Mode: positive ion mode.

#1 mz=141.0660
55.0826; 2 / 59.9921; 2 / 82.0142; 5 / 100.0245; 15 / 118.0350; 3 / 123.0555; 100 (C6H7N2O+) / 141.0661; 41 (C6H9N2O2+ (precursor))
Assignment: C6H9N2O2+; most likely C6H8N2O2 as [M+H]+. No structure assigned. Eluted at 243 s.

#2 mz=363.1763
82.0652; 7 (C5H8N+) / 83.0493; 4 (C5H7O+) / 105.0794; 3 / 106.0654; 3 (C7H8N+) / 110.0605; 4 (C6H8NO+) / 134.0607; 6 (C8H8NO+) / 135.0446; 8 (C8H7O2+) / 148.9332; 3 / 153.9630; 4 (CNO8+) / 249.2172; 3 / 257.1144; 8 (C11H17N2O5+) / 275.1239; 6 (C11H19N2O6+) / 303.1560; 16 (C13H23N2O6+) / 309.1428; 4 / 327.1559; 43 (C15H23N2O6+) / 345.1663; 72 (C15H25N2O7+) / 363.1763; 100 (C15H27N2O8+ (precursor))
Assignment: C15H27N2O8+ fits the precursor and fragments; [M+H]+ of C15H26N2O8. Structure not assigned. Eluted at 245 s.

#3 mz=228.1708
55.0546; 2 / 57.8938; 2 / 72.0810; 13 (C4H10N+) / 82.0654; 3 (C5H8N+) / 84.0810; 19 (C5H10N+) / 85.0397; 4 (C3H5N2O+) / 99.0917; 15 (C5H11N2+) / 112.0761; 9 (C6H10NO+) / 113.0347; 3 (C4H5N2O2+) / 127.0866; 17 (C6H11N2O+) / 138.1279; 5 (C9H16N+) / 183.1490; 5 (C10H19N2O+) / 204.9584; 3 / 211.1444; 60 (C11H19N2O2+) / 228.1710; 100 (C11H22N3O2+ (precursor))
Assignment: Ion formula C11H22N3O2+; adduct and structure open. Class: Carboxylic acids and derivatives. Eluted at 258 s.
Possible structures for C11H21N3O2 [M+H]+ (probability): 3-(4-aminobutyl)-6-propan-2-ylpiperazine-2,5-dione, CC(C)C1NC(=O)C(CCCCN)NC1=O (in silico) (0.10); not listed (0.90)

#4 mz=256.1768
55.0547; 1 (C4H7+) / 70.0653; 2 (C4H8N+) / 72.0811; 5 (C4H10N+) / 82.0650; 1 (C5H8N+) / 84.9600; 1 / 98.0603; 16 (C5H8NO+) / 99.0917; 2 (C5H11N2+) / 124.1124; 5 (C8H14N+) / 127.0866; 2 (C6H11N2O+) / 152.1072; 8 (C9H14NO+) / 169.1335; 16 (C9H17N2O+) / 197.1288; 18 (C10H17N2O2+) / 232.9285; 2 / 239.1511; 2 (C11H19N4O2+) / 256.1771; 100 (C11H22N5O2+ (precursor))
Assignment: C11H22N5O2+; most likely C11H21N5O2 as [M+H]+. No structure assigned. Class: Carboxylic acids and derivatives. Eluted at 276 s.
Possible structures for C11H21N5O2 [M+H]+ (probability): CC(C)C1NC(=O)C(CCCNC(=N)N)NC1=O (in silico) (0.20); not listed (0.80)

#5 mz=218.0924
74.0239; 5 (C2H4NO2+) / 128.0492; 2 / 132.1454; 3 / 145.0762; 100 (C9H9N2+) / 147.1459; 2 / 172.0875; 11 (C10H10N3+) / 218.0927; 32 (C11H12N3O2+ (precursor))
Assignment: C11H12N3O2+; most likely C11H11N3O2 as [M+H]+. No structure assigned. Eluted at 289 s.
Possible structures for C11H11N3O2 [M+H]+ (probability): O=C(O)C1Cc2c([nH]c3ncccc23)CN1 (0.13); 2-amino-3-quinoxalin-2-ylpropanoic acid, NC(Cc1cnc2ccccc2n1)C(=O)O (0.04); not listed (0.83)

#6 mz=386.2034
53.0204; 6 / 70.0654; 74 (C4H8N+) / 71.0308; 6 / 72.0811; 33 (C4H10N+) / 173.0923; 100 (C7H13N2O3+) / 186.1243; 13 (C8H16N3O2+) / 214.1191; 8 (C9H16N3O3+) / 348.3073; 8 / 380.4594; 8
Assignment: C16H28N5O6+; most likely C16H27N5O6 as [M+H]+. No structure assigned. Eluted at 293 s.
Possible structures for C16H27N5O6 [M+H]+ (probability): CC(C)C(NC(=O)C(N)CC(N)=O)C(=O)N1CCCC1C(=O)NCC(=O)O (in silico) (0.22); not listed (0.78)

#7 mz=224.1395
56.0500; 19 (C3H6N+) / 105.0700; 20 (C8H9+) / 123.0921; 24 (C7H11N2+) / 132.0810; 52 (C9H10N+) / 135.0923; 40 (C8H11N2+) / 161.1076; 7 (C10H13N2+) / 178.0867; 100 (C10H12NO2+) / 178.1342; 23 (C10H16N3+) / 179.1182; 7 (C10H15N2O+) / 224.1403; 78 (C11H18N3O2+ (precursor))
Assignment: C11H18N3O2+; most likely C11H17N3O2 as [M+H]+. No structure assigned. Class: Carboxylic acids and derivatives. Eluted at 303 s.

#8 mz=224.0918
56.0499; 9 (C3H6N+) / 58.9758; 5 / 71.8936; 5 / 86.0593; 5 (C4H8NO+) / 91.0544; 7 (C7H7+) / 103.0547; 6 (C8H7+) / 105.0700; 12 (C8H9+) / 123.0918; 26 / 132.0807; 52 (C9H10N+) / 135.0919; 31 / 161.1077; 7 / 178.0865; 100 (C10H12NO2+) / 178.1338; 11 / 179.1194; 6 / 207.1125; 6 / 224.0925; 7 (C11H14NO4+ (precursor))
Assignment: C11H14NO4+; most likely C11H13NO4 as [M+H]+. No structure assigned. Class: Carboxylic acids and derivatives. Eluted at 304 s.
Possible structures for C11H13NO4 [M+H]+ (probability): 2-(carboxymethylamino)-3-phenylpropanoic acid, O=C(O)CNC(Cc1ccccc1)C(=O)O (0.49); not listed (0.51)

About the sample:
Species: Camellia sinensis
MS platform: Thermo Q-Exactive Focus
This injection: material: dark tea leaves
Project: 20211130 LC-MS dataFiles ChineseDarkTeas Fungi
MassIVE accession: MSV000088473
